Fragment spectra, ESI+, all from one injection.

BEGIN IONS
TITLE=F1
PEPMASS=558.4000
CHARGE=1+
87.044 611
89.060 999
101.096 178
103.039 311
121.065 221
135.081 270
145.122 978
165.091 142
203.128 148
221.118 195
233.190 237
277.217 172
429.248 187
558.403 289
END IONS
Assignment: Ion C30H56NO8+, likely [M+NH4]+ of C30H52O8; structure open. Confidence 0.96. Retention time: 11.2 min.
Annotated peaks: 558.403 = precursor | 429.248 = C22H37O8+ | 277.217 = C18H29O2+ | 233.190 = C16H25O+ | 221.118 = C13H17O3+ | 203.128 = C10H19O4+ | 165.091 = C10H13O2+ | 145.122 = C8H17O2+ | 135.081 = C9H11O+ | 121.065 = C8H9O+ | 103.039 = C4H7O3+ | 101.096 = C6H13O+ | 87.044 = C4H7O2+

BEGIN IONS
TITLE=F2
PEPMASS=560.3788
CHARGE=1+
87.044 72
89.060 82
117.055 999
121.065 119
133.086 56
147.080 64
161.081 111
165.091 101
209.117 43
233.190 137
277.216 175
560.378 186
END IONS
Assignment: Ion C29H54NO9+, likely [M+NH4]+ of C29H50O9; structure open. Class: Benzene and substituted derivatives. Confidence 0.99. Retention time: 10.9 min.
Structure candidates for C29H50O9 [M+NH4]+, most likely first: COC(=O)COCCOCCOCCOCCOCCOCCOc1ccc(C(C)(C)CC(C)(C)C)cc1 (in silico): 22% | CCCCCCCCc1ccc(OCCOCCOCCOCCOCCOCCOCC(=O)OC)cc1: 4% | something else: 74%
Annotated peaks: 560.378 = precursor | 277.216 = C18H29O2+ | 233.190 = C16H25O+ | 209.117 = C12H17O3+ | 165.091 = C10H13O2+ | 161.081 = C7H13O4+ | 147.080 = C10H11O+ | 133.086 = C6H13O3+ | 121.065 = C8H9O+ | 117.055 = C5H9O3+ | 89.060 = C4H9O2+ | 87.044 = C4H7O2+

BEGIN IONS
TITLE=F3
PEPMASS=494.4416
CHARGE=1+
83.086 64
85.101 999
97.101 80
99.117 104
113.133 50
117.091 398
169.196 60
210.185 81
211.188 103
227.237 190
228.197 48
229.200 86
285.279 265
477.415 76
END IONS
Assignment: Ion C27H60NO6+, likely [M+NH4]+ of C27H56O6; structure open. Class: Organooxygen compounds. Confidence 0.95. Retention time: 12.3 min.
Structure candidates for C27H56O6 [M+NH4]+, most likely first: CCCCCCCCCCCCOCC(C)OCC(C)OCC(C)OCC(C)OCC(C)O (in silico): 20% | CCCCCCCCCCCCOC(C)COC(C)COC(C)COC(C)COC(C)CO: 7% | something else: 73%
Annotated peaks: 477.415 = C27H57O6+ | 228.197 = C13H26NO2+ | 227.237 = C15H31O+ | 210.185 = C13H24NO+ | 169.196 = C12H25+ | 117.091 = C6H13O2+ | 113.133 = C8H17+ | 99.117 = C7H15+ | 97.101 = C7H13+ | 85.101 = C6H13+ | 83.086 = C6H11+

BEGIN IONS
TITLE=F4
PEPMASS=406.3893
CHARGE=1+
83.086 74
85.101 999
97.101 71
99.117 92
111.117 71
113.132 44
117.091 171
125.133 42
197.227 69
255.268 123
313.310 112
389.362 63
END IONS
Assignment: Ion C23H52NO4+, likely [M+NH4]+ of C23H48O4; structure open. Confidence 0.95. Retention time: 12.4 min.
Structure candidates for C23H48O4 [M+NH4]+, most likely first: CCCCCCCCCCCCCCOCC(C)OCC(C)OCC(C)O: 23% | 2-[2-(2-tetradecoxypropoxy)propoxy]propan-1-ol, CCCCCCCCCCCCCCOC(C)COC(C)COC(C)CO: 3% | something else: 74%
Annotated peaks: 389.362 = C23H49O4+ | 313.310 = C20H41O2+ | 197.227 = C14H29+ | 125.133 = C9H17+ | 117.091 = C6H13O2+ | 113.132 = C8H17+ | 111.117 = C8H15+ | 99.117 = C7H15+ | 97.101 = C7H13+ | 85.101 = C6H13+ | 83.086 = C6H11+

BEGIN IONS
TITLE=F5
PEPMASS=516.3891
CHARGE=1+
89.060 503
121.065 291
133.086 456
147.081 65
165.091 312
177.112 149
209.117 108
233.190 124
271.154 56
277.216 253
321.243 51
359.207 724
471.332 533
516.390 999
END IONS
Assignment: Ion C28H54NO7+, likely [M+NH4]+ of C28H50O7; structure open. Confidence 0.92. Retention time: 10.5 min.
Annotated peaks: 516.390 = precursor | 471.332 = C26H47O7+ | 359.207 = C18H31O7+ | 277.216 = C18H29O2+ | 271.154 = C14H23O5+ | 233.190 = C16H25O+ | 209.117 = C12H17O3+ | 165.091 = C10H13O2+ | 147.081 = C10H11O+ | 121.065 = C8H9O+

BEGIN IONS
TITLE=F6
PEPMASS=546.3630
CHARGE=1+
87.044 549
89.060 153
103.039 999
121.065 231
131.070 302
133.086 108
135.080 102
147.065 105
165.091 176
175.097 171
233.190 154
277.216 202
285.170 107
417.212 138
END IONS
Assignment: Ion C28H52NO9+, likely [M+NH4]+ of C28H48O9; structure open. Class: Benzene and substituted derivatives. Confidence 1.00. Retention time: 10.4 min.
Structure candidates for C28H48O9 [M+NH4]+, most likely first: CC(C)(C)CC(C)(C)c1ccc(OCCOCCOCCOCCOCCOCCOCC(=O)O)cc1 (in silico): 22% | CCCCCCCCc1ccc(OCCOCCOCCOCCOCCOCCOCC(=O)O)cc1: 6% | something else: 72%
Annotated peaks: 417.212 = C20H33O9+ | 285.170 = C15H25O5+ | 277.216 = C18H29O2+ | 233.190 = C16H25O+ | 175.097 = C8H15O4+ | 165.091 = C10H13O2+ | 147.065 = C6H11O4+ | 135.080 = C9H11O+ | 133.086 = C6H13O3+ | 131.070 = C6H11O3+ | 121.065 = C8H9O+ | 103.039 = C4H7O3+ | 89.060 = C4H9O2+ | 87.044 = C4H7O2+

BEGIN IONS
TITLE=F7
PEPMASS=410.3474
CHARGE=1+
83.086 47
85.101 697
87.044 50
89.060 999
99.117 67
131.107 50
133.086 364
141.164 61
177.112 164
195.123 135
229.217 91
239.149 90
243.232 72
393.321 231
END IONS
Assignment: Ion C21H48NO6+, likely [M+NH4]+ of C21H44O6; structure open. Confidence 0.99. Retention time: 10.7 min.
Structure candidates for C21H44O6 [M+NH4]+, most likely first: 2-[2-[2-[2-(2-undecoxyethoxy)ethoxy]ethoxy]ethoxy]ethanol, CCCCCCCCCCCOCCOCCOCCOCCOCCO: 11% | CCCCCCCCCCOCC(C)OCCOCCOCCOCCO (in silico): 6% | CCCCCCCCCCOCCCOCCOCCOCCOCCO (in silico): 5% | something else: 78%
Annotated peaks: 393.321 = C21H45O6+ | 239.149 = C10H23O6+ | 195.123 = C8H19O5+ | 141.164 = C10H21+ | 131.107 = C7H15O2+ | 99.117 = C7H15+ | 87.044 = C4H7O2+ | 85.101 = C6H13+ | 83.086 = C6H11+

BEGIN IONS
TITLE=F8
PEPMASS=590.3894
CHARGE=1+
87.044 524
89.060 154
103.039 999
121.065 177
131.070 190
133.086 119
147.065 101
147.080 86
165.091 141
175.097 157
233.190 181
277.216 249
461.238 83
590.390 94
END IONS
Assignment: Ion C30H56NO10+, likely [M+NH4]+ of C30H52O10; structure open. Class: Benzene and substituted derivatives. Confidence 0.99. Retention time: 10.4 min.
Structure candidates for C30H52O10 [M+NH4]+, most likely first: CC(C)(C)CC(C)(C)c1ccc(OCCOCCOCCOCCOCCOCCOCCOCC(=O)O)cc1 (in silico): 18% | CCCCCCCCc1ccc(OCCOCCOCCOCCOCCOCCOCCOCC(=O)O)cc1: 7% | something else: 75%
Annotated peaks: 590.390 = precursor | 461.238 = C22H37O10+ | 277.216 = C18H29O2+ | 233.190 = C16H25O+ | 175.097 = C8H15O4+ | 165.091 = C10H13O2+ | 147.080 = C10H11O+ | 147.065 = C6H11O4+ | 133.086 = C6H13O3+ | 131.070 = C6H11O3+ | 121.065 = C8H9O+ | 103.039 = C4H7O3+ | 89.060 = C4H9O2+ | 87.044 = C4H7O2+

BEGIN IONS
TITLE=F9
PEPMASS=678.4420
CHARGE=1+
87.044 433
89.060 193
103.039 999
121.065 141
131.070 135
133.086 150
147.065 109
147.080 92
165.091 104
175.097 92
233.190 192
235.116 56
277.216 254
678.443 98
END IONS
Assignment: Ion C34H64NO12+, likely [M+NH4]+ of C34H60O12; structure open. Confidence 0.99. Retention time: 10.4 min.
Structure candidates for C34H60O12 [M+NH4]+, most likely first: CC(C)(C)CC(C)(C)c1ccc(OCCOCCOCCOCCOCCOCCOCCOCCOCCOCC(=O)O)cc1 (in silico): 13% | CCCCCCCCc1ccc(OCCOCCOCCOCCOCCOCCOCCOCCOCCOCC(=O)O)cc1: 9% | something else: 78%
Annotated peaks: 678.443 = precursor | 277.216 = C18H29O2+ | 233.190 = C16H25O+ | 175.097 = C8H15O4+ | 165.091 = C10H13O2+ | 147.080 = C10H11O+ | 147.065 = C6H11O4+ | 133.086 = C6H13O3+ | 131.070 = C6H11O3+ | 121.065 = C8H9O+ | 103.039 = C4H7O3+ | 89.060 = C4H9O2+ | 87.044 = C4H7O2+

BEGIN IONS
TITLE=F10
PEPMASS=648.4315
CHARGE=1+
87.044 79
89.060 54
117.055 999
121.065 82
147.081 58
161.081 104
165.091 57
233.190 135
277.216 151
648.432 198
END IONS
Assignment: Ion C33H62NO11+, likely [M+NH4]+ of C33H58O11; structure open. Class: Benzene and substituted derivatives. Confidence 0.99. Retention time: 10.7 min.
Structure candidates for C33H58O11 [M+NH4]+, most likely first: COC(=O)COCCOCCOCCOCCOCCOCCOCCOCCOc1ccc(C(C)(C)CC(C)(C)C)cc1 (in silico): 19% | CCCCCCCCc1ccc(OCCOCCOCCOCCOCCOCCOCCOCCOCC(=O)OC)cc1: 4% | something else: 77%
Annotated peaks: 648.432 = precursor | 277.216 = C18H29O2+ | 233.190 = C16H25O+ | 165.091 = C10H13O2+ | 161.081 = C7H13O4+ | 147.081 = C10H11O+ | 121.065 = C8H9O+ | 117.055 = C5H9O3+ | 89.060 = C4H9O2+ | 87.044 = C4H7O2+

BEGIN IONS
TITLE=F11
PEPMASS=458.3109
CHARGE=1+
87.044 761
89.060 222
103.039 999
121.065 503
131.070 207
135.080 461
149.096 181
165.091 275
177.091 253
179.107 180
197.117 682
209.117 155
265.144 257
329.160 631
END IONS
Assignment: Ion C24H44NO7+, likely [M+NH4]+ of C24H40O7; structure open. Confidence 0.83. Retention time: 10.6 min.
Structure candidates for C24H40O7 [M+NH4]+, most likely first: CC(C)(C)CC(C)(C)c1ccc(OCCOCCOCCOCCOCC(=O)O)cc1 (in silico): 12% | CCCCCC(C)(C)c1ccc(OCCOCCOCCOCCOCC(=O)O)cc1: 10% | something else: 78%
Annotated peaks: 329.160 = C16H25O7+ | 209.117 = C12H17O3+ | 197.117 = C11H17O3+ | 179.107 = C11H15O2+ | 177.091 = C11H13O2+ | 165.091 = C10H13O2+ | 149.096 = C10H13O+ | 135.080 = C9H11O+ | 131.070 = C6H11O3+ | 121.065 = C8H9O+ | 103.039 = C4H7O3+ | 87.044 = C4H7O2+

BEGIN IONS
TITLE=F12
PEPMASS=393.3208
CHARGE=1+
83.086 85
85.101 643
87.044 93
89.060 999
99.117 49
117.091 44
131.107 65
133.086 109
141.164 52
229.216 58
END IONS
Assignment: Ion formula C21H45O6+; adduct and structure open. Confidence 0.99. Retention time: 10.6 min.
Annotated peaks: 229.216 = C14H29O2+ | 141.164 = C10H21+ | 131.107 = C7H15O2+ | 117.091 = C6H13O2+ | 99.117 = C7H15+ | 87.044 = C4H7O2+ | 85.101 = C6H13+ | 83.086 = C6H11+

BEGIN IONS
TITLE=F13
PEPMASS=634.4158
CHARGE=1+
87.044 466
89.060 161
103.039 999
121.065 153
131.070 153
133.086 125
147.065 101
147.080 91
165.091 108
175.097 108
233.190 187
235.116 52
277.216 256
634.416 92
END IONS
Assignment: Ion C32H60NO11+, likely [M+NH4]+ of C32H56O11; structure open. Class: Benzene and substituted derivatives. Confidence 0.99. Retention time: 10.4 min.
Structure candidates for C32H56O11 [M+NH4]+, most likely first: CC(C)(C)CC(C)(C)c1ccc(OCCOCCOCCOCCOCCOCCOCCOCCOCC(=O)O)cc1 (in silico): 9% | CCCCCCCCc1ccccc1OCCOCCOCCOCCOCCOCCOCCOCCOCC(=O)O: 6% | CCCCCCCCc1ccc(OCCOCCOCCOCCOCCOCCOCCOCCOCC(=O)O)cc1: 3% | something else: 82%
Annotated peaks: 634.416 = precursor | 277.216 = C18H29O2+ | 233.190 = C16H25O+ | 175.097 = C8H15O4+ | 165.091 = C10H13O2+ | 147.080 = C10H11O+ | 147.065 = C6H11O4+ | 133.086 = C6H13O3+ | 131.070 = C6H11O3+ | 121.065 = C8H9O+ | 103.039 = C4H7O3+ | 89.060 = C4H9O2+ | 87.044 = C4H7O2+

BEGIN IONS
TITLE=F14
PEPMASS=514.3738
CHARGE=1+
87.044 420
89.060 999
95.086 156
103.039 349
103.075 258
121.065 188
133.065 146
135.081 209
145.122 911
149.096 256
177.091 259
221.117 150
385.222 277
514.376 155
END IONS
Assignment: Ion C28H52NO7+, likely [M+NH4]+ of C28H48O7; structure open. Confidence 0.94. Retention time: 11.2 min.
Annotated peaks: 514.376 = precursor | 385.222 = C20H33O7+ | 221.117 = C13H17O3+ | 177.091 = C11H13O2+ | 149.096 = C10H13O+ | 145.122 = C8H17O2+ | 135.081 = C9H11O+ | 133.065 = C9H9O+ | 121.065 = C8H9O+ | 103.075 = C5H11O2+ | 103.039 = C4H7O3+ | 95.086 = C7H11+ | 87.044 = C4H7O2+

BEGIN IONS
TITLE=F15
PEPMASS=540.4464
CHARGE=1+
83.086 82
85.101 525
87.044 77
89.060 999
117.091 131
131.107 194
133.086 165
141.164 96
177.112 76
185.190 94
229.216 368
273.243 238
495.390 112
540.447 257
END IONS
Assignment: Ion C28H62NO8+, likely [M+NH4]+ of C28H58O8; structure open. Class: Organooxygen compounds. Confidence 0.96. Retention time: 10.8 min.
Annotated peaks: 540.447 = precursor | 495.390 = C26H55O8+ | 273.243 = C16H33O3+ | 229.216 = C14H29O2+ | 185.190 = C12H25O+ | 141.164 = C10H21+ | 131.107 = C7H15O2+ | 117.091 = C6H13O2+ | 87.044 = C4H7O2+ | 85.101 = C6H13+ | 83.086 = C6H11+

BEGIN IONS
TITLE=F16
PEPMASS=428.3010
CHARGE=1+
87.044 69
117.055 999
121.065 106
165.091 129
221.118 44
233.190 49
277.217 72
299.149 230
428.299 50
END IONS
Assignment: Ion C23H42NO6+, likely [M+NH4]+ of C23H38O6; structure open. Class: Benzene and substituted derivatives. Confidence 0.99. Retention time: 11.1 min.
Structure candidates for C23H38O6 [M+NH4]+, most likely first: COC(=O)COCCOCCOCCOc1ccc(C(C)(C)CC(C)(C)C)cc1 (in silico): 20% | CCCCCCCCc1ccc(OCCOCCOCCOCC(=O)OC)cc1: 4% | something else: 76%
Annotated peaks: 428.299 = precursor | 299.149 = C15H23O6+ | 277.217 = C18H29O2+ | 233.190 = C16H25O+ | 221.118 = C13H17O3+ | 165.091 = C10H13O2+ | 121.065 = C8H9O+ | 117.055 = C5H9O3+ | 87.044 = C4H7O2+

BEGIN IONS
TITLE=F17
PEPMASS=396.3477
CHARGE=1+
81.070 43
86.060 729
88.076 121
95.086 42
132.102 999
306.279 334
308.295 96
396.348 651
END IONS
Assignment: Ion formula C24H46NO3+; adduct and structure open. Class: Carboxylic acids and derivatives. Confidence 1.00. Retention time: 11.7 min.
Annotated peaks: 396.348 = precursor | 308.295 = C20H38NO+ | 306.279 = C20H36NO+ | 132.102 = C6H14NO2+ | 95.086 = C7H11+ | 88.076 = C4H10NO+ | 86.060 = C4H8NO+ | 81.070 = C6H9+

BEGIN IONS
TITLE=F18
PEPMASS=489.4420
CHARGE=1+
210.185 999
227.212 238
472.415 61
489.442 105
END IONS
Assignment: Ion C31H57N2O2+, likely [M+H]+ of C31H56N2O2; structure open. Confidence 0.71. Retention time: 11.6 min.
Annotated peaks: 489.442 = precursor | 472.415 = C31H54NO2+ | 227.212 = C13H27N2O+ | 210.185 = C13H24NO+

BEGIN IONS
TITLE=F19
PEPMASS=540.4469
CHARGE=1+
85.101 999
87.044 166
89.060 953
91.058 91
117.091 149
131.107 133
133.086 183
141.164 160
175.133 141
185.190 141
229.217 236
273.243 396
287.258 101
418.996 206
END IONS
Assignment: Ion C28H62NO8+, likely [M+NH4]+ of C28H58O8; structure open. Class: Organooxygen compounds. Confidence 0.95. Retention time: 11.2 min.
Annotated peaks: 287.258 = C17H35O3+ | 273.243 = C16H33O3+ | 229.217 = C14H29O2+ | 185.190 = C12H25O+ | 175.133 = C9H19O3+ | 141.164 = C10H21+ | 131.107 = C7H15O2+ | 117.091 = C6H13O2+ | 87.044 = C4H7O2+ | 85.101 = C6H13+

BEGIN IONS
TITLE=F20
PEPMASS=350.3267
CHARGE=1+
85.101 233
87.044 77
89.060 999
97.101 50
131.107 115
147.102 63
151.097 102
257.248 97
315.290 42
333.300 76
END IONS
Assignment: Ion C19H44NO4+, likely [M+NH4]+ of C19H40O4; structure open. Class: Organooxygen compounds. Confidence 0.97. Retention time: 11.2 min.
Structure candidates for C19H40O4 [M+NH4]+, most likely first: 2-[2-(2-tridecoxyethoxy)ethoxy]ethanol, CCCCCCCCCCCCCOCCOCCOCCO: 46% | 2-[2-[2-(11-methyldodecoxy)ethoxy]ethoxy]ethanol, CC(C)CCCCCCCCCCOCCOCCOCCO: 5% | CCCCCCCCCCCCOCCCOCCOCCO (in silico): 3% | something else: 46%
Annotated peaks: 333.300 = C19H41O4+ | 315.290 = C19H39O3+ | 257.248 = C16H33O2+ | 151.097 = C6H15O4+ | 147.102 = C7H15O3+ | 131.107 = C7H15O2+ | 97.101 = C7H13+ | 87.044 = C4H7O2+ | 85.101 = C6H13+

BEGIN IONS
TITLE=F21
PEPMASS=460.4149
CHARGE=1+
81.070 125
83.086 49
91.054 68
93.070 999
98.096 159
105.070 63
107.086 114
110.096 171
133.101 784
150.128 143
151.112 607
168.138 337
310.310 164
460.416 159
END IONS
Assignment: Ion formula C30H54NO2+; adduct and structure open. Confidence 0.97. Retention time: 12.4 min.
Annotated peaks: 460.416 = precursor | 310.310 = C20H40NO+ | 168.138 = C10H18NO+ | 151.112 = C10H15O+ | 150.128 = C10H16N+ | 133.101 = C10H13+ | 110.096 = C7H12N+ | 107.086 = C8H11+ | 105.070 = C8H9+ | 98.096 = C6H12N+ | 93.070 = C7H9+ | 91.054 = C7H7+ | 83.086 = C6H11+ | 81.070 = C6H9+

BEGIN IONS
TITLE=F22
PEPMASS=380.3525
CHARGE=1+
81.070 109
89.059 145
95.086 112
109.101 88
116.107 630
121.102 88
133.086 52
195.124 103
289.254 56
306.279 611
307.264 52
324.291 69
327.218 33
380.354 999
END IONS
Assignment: Ion formula probably C24H46NO2+. Confidence 0.71. Retention time: 12.2 min.
Annotated peaks: 380.354 = precursor | 324.291 = C20H38NO2+ | 307.264 = C20H35O2+ | 306.279 = C20H36NO+ | 121.102 = C9H13+ | 116.107 = C6H14NO+ | 109.101 = C8H13+ | 95.086 = C7H11+ | 81.070 = C6H9+

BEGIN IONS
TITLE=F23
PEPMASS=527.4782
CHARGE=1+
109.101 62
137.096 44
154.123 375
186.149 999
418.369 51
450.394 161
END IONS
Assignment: Ion formula probably C31H63N2O4+. Confidence 0.51. Retention time: 12.1 min.
Annotated peaks: 450.394 = C28H52NO3+ | 186.149 = C10H20NO2+ | 154.123 = C9H16NO+ | 137.096 = C9H13O+ | 109.101 = C8H13+

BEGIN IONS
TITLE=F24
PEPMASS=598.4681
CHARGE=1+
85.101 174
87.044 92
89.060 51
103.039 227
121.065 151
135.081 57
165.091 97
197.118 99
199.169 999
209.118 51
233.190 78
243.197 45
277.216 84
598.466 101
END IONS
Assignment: Ion C34H64NO7+, likely [M+NH4]+ of C34H60O7; structure open. Confidence 0.98. Retention time: 12.1 min.
Annotated peaks: 598.466 = precursor | 277.216 = C18H29O2+ | 233.190 = C16H25O+ | 209.118 = C12H17O3+ | 199.169 = C12H23O2+ | 197.118 = C11H17O3+ | 165.091 = C10H13O2+ | 135.081 = C9H11O+ | 121.065 = C8H9O+ | 103.039 = C4H7O3+ | 87.044 = C4H7O2+ | 85.101 = C6H13+

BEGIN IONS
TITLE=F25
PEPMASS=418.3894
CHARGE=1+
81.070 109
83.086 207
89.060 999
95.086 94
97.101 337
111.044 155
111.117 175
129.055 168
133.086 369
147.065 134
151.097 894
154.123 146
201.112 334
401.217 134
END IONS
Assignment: Ion C24H52NO4+, likely [M+NH4]+ of C24H48O4; structure open. Class: Organooxygen compounds. Confidence 0.94. Retention time: 12.1 min.
Structure candidates for C24H48O4 [M+NH4]+, most likely first: 2-[2-[2-[(Z)-octadec-9-enoxy]ethoxy]ethoxy]ethanol, CCCCCCCCC=CCCCCCCCCOCCOCCOCCO: 44% | something else: 56%
Annotated peaks: 154.123 = C9H16NO+ | 151.097 = C6H15O4+ | 147.065 = C6H11O4+ | 129.055 = C6H9O3+ | 111.117 = C8H15+ | 111.044 = C6H7O2+ | 97.101 = C7H13+ | 95.086 = C7H11+ | 83.086 = C6H11+ | 81.070 = C6H9+

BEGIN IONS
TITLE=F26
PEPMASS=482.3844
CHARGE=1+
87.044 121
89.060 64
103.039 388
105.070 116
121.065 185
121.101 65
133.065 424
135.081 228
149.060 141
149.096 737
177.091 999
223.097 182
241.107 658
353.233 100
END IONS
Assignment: Ion formula probably C28H52NO5+. Confidence 0.52. Retention time: 11.8 min.
Annotated peaks: 353.233 = C20H33O5+ | 241.107 = C12H17O5+ | 223.097 = C12H15O4+ | 177.091 = C11H13O2+ | 149.096 = C10H13O+ | 149.060 = C9H9O2+ | 135.081 = C9H11O+ | 133.065 = C9H9O+ | 121.101 = C9H13+ | 121.065 = C8H9O+ | 105.070 = C8H9+ | 103.039 = C4H7O3+ | 87.044 = C4H7O2+

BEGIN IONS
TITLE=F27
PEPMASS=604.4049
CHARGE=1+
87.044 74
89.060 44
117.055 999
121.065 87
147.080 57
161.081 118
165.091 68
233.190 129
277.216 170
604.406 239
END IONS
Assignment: Ion C31H58NO10+, likely [M+NH4]+ of C31H54O10; structure open. Class: Benzene and substituted derivatives. Confidence 0.99. Retention time: 10.8 min.
Structure candidates for C31H54O10 [M+NH4]+, most likely first: COC(=O)COCCOCCOCCOCCOCCOCCOCCOc1ccc(C(C)(C)CC(C)(C)C)cc1 (in silico): 17% | CCCCCCCCc1ccc(OCCOCCOCCOCCOCCOCCOCCOCC(=O)OC)cc1: 10% | something else: 73%
Annotated peaks: 604.406 = precursor | 277.216 = C18H29O2+ | 233.190 = C16H25O+ | 165.091 = C10H13O2+ | 161.081 = C7H13O4+ | 147.080 = C10H11O+ | 121.065 = C8H9O+ | 117.055 = C5H9O3+ | 89.060 = C4H9O2+ | 87.044 = C4H7O2+

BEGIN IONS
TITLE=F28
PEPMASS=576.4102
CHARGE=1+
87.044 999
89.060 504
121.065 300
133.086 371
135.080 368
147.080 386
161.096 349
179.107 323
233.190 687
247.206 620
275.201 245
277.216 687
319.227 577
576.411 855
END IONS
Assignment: Ion formula C30H58NO9+; adduct and structure open. Class: Phenol ethers. Confidence 0.91. Retention time: 10.8 min.
Annotated peaks: 576.411 = precursor | 277.216 = C18H29O2+ | 275.201 = C18H27O2+ | 247.206 = C17H27O+ | 233.190 = C16H25O+ | 179.107 = C11H15O2+ | 161.096 = C11H13O+ | 147.080 = C10H11O+ | 135.080 = C9H11O+ | 133.086 = C6H13O3+ | 121.065 = C8H9O+ | 89.060 = C4H9O2+ | 87.044 = C4H7O2+

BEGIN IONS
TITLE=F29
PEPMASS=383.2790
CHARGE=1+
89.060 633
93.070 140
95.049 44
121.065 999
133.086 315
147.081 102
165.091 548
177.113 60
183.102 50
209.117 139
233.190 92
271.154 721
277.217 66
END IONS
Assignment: Ion formula C22H39O5+; adduct and structure open. Class: Benzene and substituted derivatives. Possibly formed in the source. Confidence 1.00. Retention time: 10.5 min.
Annotated peaks: 277.217 = C18H29O2+ | 271.154 = C14H23O5+ | 233.190 = C16H25O+ | 209.117 = C12H17O3+ | 183.102 = C10H15O3+ | 165.091 = C10H13O2+ | 147.081 = C10H11O+ | 121.065 = C8H9O+ | 95.049 = C6H7O+ | 93.070 = C7H9+

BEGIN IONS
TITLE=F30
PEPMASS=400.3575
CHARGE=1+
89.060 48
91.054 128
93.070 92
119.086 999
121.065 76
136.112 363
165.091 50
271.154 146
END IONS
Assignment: Ion formula C27H46NO+; adduct and structure open. Confidence 1.00. Retention time: 12.3 min.
Annotated peaks: 136.112 = C9H14N+ | 121.065 = C8H9O+ | 119.086 = C9H11+ | 93.070 = C7H9+ | 91.054 = C7H7+

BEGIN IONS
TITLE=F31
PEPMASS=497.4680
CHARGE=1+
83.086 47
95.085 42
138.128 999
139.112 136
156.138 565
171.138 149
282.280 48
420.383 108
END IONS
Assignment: C30H61N2O3+ fits the precursor and fragments; [M+H]+ of C30H60N2O3. Structure not assigned. Retention time: 12.3 min.
Annotated peaks: 420.383 = C27H50NO2+ | 282.280 = C18H36NO+ | 171.138 = C10H19O2+ | 156.138 = C9H18NO+ | 139.112 = C9H15O+ | 138.128 = C9H16N+ | 95.085 = C7H11+ | 83.086 = C6H11+

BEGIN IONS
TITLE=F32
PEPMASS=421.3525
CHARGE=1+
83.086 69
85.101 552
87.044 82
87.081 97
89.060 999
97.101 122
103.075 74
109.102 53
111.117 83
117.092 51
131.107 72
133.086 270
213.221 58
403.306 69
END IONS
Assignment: Ion formula C23H49O6+; adduct and structure open. Confidence 1.00. Retention time: 11.2 min.
Annotated peaks: 213.221 = C14H29O+ | 131.107 = C7H15O2+ | 117.092 = C6H13O2+ | 111.117 = C8H15+ | 109.102 = C8H13+ | 103.075 = C5H11O2+ | 97.101 = C7H13+ | 87.081 = C5H11O+ | 87.044 = C4H7O2+ | 85.101 = C6H13+ | 83.086 = C6H11+

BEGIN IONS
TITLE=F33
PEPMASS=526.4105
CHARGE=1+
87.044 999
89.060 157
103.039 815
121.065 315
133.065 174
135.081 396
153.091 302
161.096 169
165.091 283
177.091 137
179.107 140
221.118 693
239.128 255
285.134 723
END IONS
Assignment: Ion formula probably C30H56NO6+. Confidence 0.51. Retention time: 11.8 min.
Annotated peaks: 285.134 = C14H21O6+ | 239.128 = C13H19O4+ | 221.118 = C13H17O3+ | 179.107 = C11H15O2+ | 177.091 = C11H13O2+ | 165.091 = C10H13O2+ | 161.096 = C11H13O+ | 153.091 = C9H13O2+ | 135.081 = C9H11O+ | 133.065 = C9H9O+ | 121.065 = C8H9O+ | 103.039 = C4H7O3+ | 87.044 = C4H7O2+

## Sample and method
Source given for the study: environmental samples
Mass spectrometer: Q Exactive
Study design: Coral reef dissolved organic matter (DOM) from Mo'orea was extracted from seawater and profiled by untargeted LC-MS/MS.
Method: Q Exactive LC-MS/MS, PPL extract
Material: seawater DOM (PPL extract)
Setting: coral reef, Mo'orea
Dataset: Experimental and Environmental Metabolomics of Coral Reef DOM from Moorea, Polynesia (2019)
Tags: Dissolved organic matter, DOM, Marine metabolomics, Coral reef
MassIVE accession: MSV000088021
